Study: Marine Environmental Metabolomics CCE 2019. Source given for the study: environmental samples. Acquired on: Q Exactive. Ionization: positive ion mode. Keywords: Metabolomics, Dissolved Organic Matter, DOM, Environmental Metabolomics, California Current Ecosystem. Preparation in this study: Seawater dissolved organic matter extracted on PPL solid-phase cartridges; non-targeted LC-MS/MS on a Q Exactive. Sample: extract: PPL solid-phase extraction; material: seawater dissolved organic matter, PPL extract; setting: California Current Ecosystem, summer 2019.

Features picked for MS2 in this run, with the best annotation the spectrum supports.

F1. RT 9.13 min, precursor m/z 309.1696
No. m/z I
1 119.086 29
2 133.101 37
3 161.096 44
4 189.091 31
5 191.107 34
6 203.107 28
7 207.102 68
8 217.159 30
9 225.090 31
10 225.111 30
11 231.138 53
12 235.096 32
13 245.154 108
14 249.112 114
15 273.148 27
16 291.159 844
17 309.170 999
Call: C17H25O5+; most likely C17H24O5 as [M+H]+. No structure assigned.
Peaks:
133.101 C10H13+
161.096 C11H13O+
191.107 C12H15O2+
207.102 C12H15O3+
231.138 C15H19O2+
245.154 C16H21O2+
291.159 C17H23O4+
309.170 precursor

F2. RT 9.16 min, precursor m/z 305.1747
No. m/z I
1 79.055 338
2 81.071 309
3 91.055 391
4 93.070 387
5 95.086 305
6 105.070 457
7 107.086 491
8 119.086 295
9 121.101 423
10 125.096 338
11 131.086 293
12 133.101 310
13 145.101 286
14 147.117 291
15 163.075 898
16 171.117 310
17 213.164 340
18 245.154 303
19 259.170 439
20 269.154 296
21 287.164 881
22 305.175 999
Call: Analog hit: 12,15-dihydroxy-7-methyl-8-oxabicyclo[11.3.0]hexadeca-2,10-dien-9-one | CC1CCCC=CC2CC(O)CC2C(O)C=CC(=O)O1 | [M+H-H2O]+ | delta +42.0106 | +C2H2O. That gives C18H25O4+. The link is tentative.
Peaks:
79.055 C6H7+
81.071 C6H9+
91.055 C7H7+
93.070 C7H9+
95.086 C7H11+
105.070 C8H9+
107.086 C8H11+
119.086 C9H11+
121.101 C9H13+
125.096 C8H13O+
131.086 C10H11+
133.101 C10H13+
147.117 C11H15+
163.075 C10H11O2+
171.117 C13H15+
245.154 C16H21O2+
259.170 C17H23O2+
269.154 C18H21O2+
287.164 C18H23O3+
305.175 precursor

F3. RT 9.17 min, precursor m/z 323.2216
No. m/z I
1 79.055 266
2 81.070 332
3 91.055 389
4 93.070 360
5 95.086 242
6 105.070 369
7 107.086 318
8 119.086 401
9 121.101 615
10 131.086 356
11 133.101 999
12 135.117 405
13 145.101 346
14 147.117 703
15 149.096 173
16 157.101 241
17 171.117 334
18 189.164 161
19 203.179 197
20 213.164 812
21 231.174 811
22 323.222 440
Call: Ion formula C19H31O4+; adduct and structure open.
Peaks:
79.055 C6H7+
81.070 C6H9+
91.055 C7H7+
93.070 C7H9+
95.086 C7H11+
105.070 C8H9+
107.086 C8H11+
119.086 C9H11+
121.101 C9H13+
131.086 C10H11+
133.101 C10H13+
135.117 C10H15+
147.117 C11H15+
149.096 C10H13O+
157.101 C12H13+
171.117 C13H15+
189.164 C14H21+
203.179 C15H23+
213.164 C16H21+
231.174 C16H23O+
323.222 precursor

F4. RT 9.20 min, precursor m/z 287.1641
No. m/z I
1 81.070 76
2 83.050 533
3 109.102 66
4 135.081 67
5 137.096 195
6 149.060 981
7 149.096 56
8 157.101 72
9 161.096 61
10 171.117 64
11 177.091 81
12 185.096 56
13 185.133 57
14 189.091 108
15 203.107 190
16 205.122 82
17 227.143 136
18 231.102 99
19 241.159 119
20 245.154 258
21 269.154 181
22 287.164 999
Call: Ion formula C18H23O3+; adduct and structure open.
Peaks:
81.070 C6H9+
83.050 C5H7O+
109.102 C8H13+
135.081 C9H11O+
137.096 C9H13O+
149.060 C9H9O2+
149.096 C10H13O+
157.101 C12H13+
161.096 C11H13O+
171.117 C13H15+
177.091 C11H13O2+
185.096 C13H13O+
185.133 C14H17+
189.091 C12H13O2+
203.107 C13H15O2+
205.122 C13H17O2+
227.143 C16H19O+
231.102 C14H15O3+
241.159 C17H21O+
245.154 C16H21O2+
269.154 C18H21O2+
287.164 precursor

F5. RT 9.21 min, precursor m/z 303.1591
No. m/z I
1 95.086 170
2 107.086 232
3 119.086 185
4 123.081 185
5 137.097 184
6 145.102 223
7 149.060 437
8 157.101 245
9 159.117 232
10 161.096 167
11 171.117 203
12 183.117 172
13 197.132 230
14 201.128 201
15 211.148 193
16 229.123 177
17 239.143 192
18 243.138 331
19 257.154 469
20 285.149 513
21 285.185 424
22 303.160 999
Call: Ion formula C18H23O4+; adduct and structure open.
Peaks:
95.086 C7H11+
107.086 C8H11+
119.086 C9H11+
123.081 C8H11O+
137.097 C9H13O+
149.060 C9H9O2+
157.101 C12H13+
159.117 C12H15+
161.096 C11H13O+
171.117 C13H15+
183.117 C14H15+
197.132 C15H17+
201.128 C14H17O+
229.123 C15H17O2+
257.154 C17H21O2+
285.149 C18H21O3+
303.160 precursor

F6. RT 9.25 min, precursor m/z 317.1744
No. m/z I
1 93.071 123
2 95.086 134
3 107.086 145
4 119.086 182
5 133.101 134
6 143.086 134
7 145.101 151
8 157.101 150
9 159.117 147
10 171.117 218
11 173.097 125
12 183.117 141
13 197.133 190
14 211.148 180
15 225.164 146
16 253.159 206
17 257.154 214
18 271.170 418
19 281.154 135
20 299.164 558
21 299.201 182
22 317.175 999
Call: Ion formula C19H25O4+; adduct and structure open.
Peaks:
93.071 C7H9+
95.086 C7H11+
107.086 C8H11+
119.086 C9H11+
133.101 C10H13+
143.086 C11H11+
157.101 C12H13+
159.117 C12H15+
171.117 C13H15+
173.097 C12H13O+
183.117 C14H15+
197.133 C15H17+
211.148 C16H19+
225.164 C17H21+
253.159 C18H21O+
257.154 C17H21O2+
271.170 C18H23O2+
281.154 C19H21O2+
299.164 C19H23O3+
317.175 precursor

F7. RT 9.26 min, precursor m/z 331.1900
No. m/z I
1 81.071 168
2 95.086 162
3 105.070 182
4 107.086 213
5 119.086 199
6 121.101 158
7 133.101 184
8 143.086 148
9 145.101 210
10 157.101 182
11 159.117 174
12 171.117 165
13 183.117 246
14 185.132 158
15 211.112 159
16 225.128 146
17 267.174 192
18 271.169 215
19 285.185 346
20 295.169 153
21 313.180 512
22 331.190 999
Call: Ion formula C20H27O4+; adduct and structure open.
Peaks:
81.071 C6H9+
95.086 C7H11+
105.070 C8H9+
107.086 C8H11+
119.086 C9H11+
121.101 C9H13+
133.101 C10H13+
143.086 C11H11+
157.101 C12H13+
159.117 C12H15+
171.117 C13H15+
183.117 C14H15+
185.132 C14H17+
211.112 C15H15O+
225.128 C16H17O+
267.174 C19H23O+
271.169 C18H23O2+
285.185 C19H25O2+
295.169 C20H23O2+
313.180 C20H25O3+
331.190 precursor

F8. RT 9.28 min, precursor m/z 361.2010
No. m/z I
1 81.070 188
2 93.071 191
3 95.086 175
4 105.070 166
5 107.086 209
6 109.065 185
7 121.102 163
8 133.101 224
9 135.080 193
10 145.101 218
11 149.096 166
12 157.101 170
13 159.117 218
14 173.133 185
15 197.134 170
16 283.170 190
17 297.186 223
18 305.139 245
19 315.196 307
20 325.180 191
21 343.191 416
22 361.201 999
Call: Ion formula C21H29O5+; adduct and structure open.
Peaks:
81.070 C6H9+
93.071 C7H9+
95.086 C7H11+
105.070 C8H9+
107.086 C8H11+
109.065 C7H9O+
121.102 C9H13+
133.101 C10H13+
135.080 C9H11O+
149.096 C10H13O+
157.101 C12H13+
159.117 C12H15+
173.133 C13H17+
197.134 C15H17+
283.170 C19H23O2+
297.186 C20H25O2+
305.139 C17H21O5+
315.196 C20H27O3+
343.191 C21H27O4+
361.201 precursor

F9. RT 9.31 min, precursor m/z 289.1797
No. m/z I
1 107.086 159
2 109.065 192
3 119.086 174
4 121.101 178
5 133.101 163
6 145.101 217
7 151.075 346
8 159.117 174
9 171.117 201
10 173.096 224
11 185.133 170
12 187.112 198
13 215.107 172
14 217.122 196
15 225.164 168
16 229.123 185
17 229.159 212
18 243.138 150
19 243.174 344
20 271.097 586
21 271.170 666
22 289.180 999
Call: Ion formula C18H25O3+; adduct and structure open.
Peaks:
107.086 C8H11+
109.065 C7H9O+
119.086 C9H11+
121.101 C9H13+
133.101 C10H13+
151.075 C9H11O2+
159.117 C12H15+
171.117 C13H15+
173.096 C12H13O+
185.133 C14H17+
187.112 C13H15O+
215.107 C14H15O2+
217.122 C14H17O2+
225.164 C17H21+
229.123 C15H17O2+
229.159 C16H21O+
243.138 C16H19O2+
243.174 C17H23O+
271.170 C18H23O2+
289.180 precursor

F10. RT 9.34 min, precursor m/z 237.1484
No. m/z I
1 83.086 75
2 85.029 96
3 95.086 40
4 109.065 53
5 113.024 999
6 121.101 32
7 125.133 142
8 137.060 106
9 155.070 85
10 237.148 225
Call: Ion formula C14H21O3+; adduct and structure open.
Peaks:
83.086 C6H11+
85.029 C4H5O2+
95.086 C7H11+
109.065 C7H9O+
113.024 C5H5O3+
125.133 C9H17+
137.060 C8H9O2+
155.070 C8H11O3+
237.148 precursor

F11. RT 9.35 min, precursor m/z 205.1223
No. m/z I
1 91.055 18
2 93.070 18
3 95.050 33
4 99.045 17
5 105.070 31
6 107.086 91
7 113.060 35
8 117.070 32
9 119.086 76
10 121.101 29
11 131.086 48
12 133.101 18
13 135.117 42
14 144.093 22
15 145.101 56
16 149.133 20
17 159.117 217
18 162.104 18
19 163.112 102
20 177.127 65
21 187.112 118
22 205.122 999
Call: Ion formula C13H17O2+; adduct and structure open.
Peaks:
91.055 C7H7+
93.070 C7H9+
95.050 C6H7O+
99.045 C5H7O2+
105.070 C8H9+
107.086 C8H11+
113.060 C6H9O2+
117.070 C9H9+
119.086 C9H11+
121.101 C9H13+
131.086 C10H11+
133.101 C10H13+
135.117 C10H15+
144.093 C11H12+•
149.133 C11H17+
159.117 C12H15+
163.112 C11H15O+
177.127 C12H17O+
187.112 C13H15O+
205.122 precursor

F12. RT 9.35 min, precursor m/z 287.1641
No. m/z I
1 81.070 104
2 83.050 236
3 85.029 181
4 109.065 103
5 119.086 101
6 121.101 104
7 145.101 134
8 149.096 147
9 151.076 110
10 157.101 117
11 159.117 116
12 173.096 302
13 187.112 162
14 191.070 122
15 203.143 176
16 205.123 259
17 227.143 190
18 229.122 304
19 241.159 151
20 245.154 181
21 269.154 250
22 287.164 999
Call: Ion formula C18H23O3+; adduct and structure open.
Peaks:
81.070 C6H9+
83.050 C5H7O+
85.029 C4H5O2+
109.065 C7H9O+
119.086 C9H11+
121.101 C9H13+
149.096 C10H13O+
151.076 C9H11O2+
157.101 C12H13+
159.117 C12H15+
173.096 C12H13O+
187.112 C13H15O+
191.070 C11H11O3+
203.143 C14H19O+
205.123 C13H17O2+
227.143 C16H19O+
229.122 C15H17O2+
241.159 C17H21O+
245.154 C16H21O2+
269.154 C18H21O2+
287.164 precursor
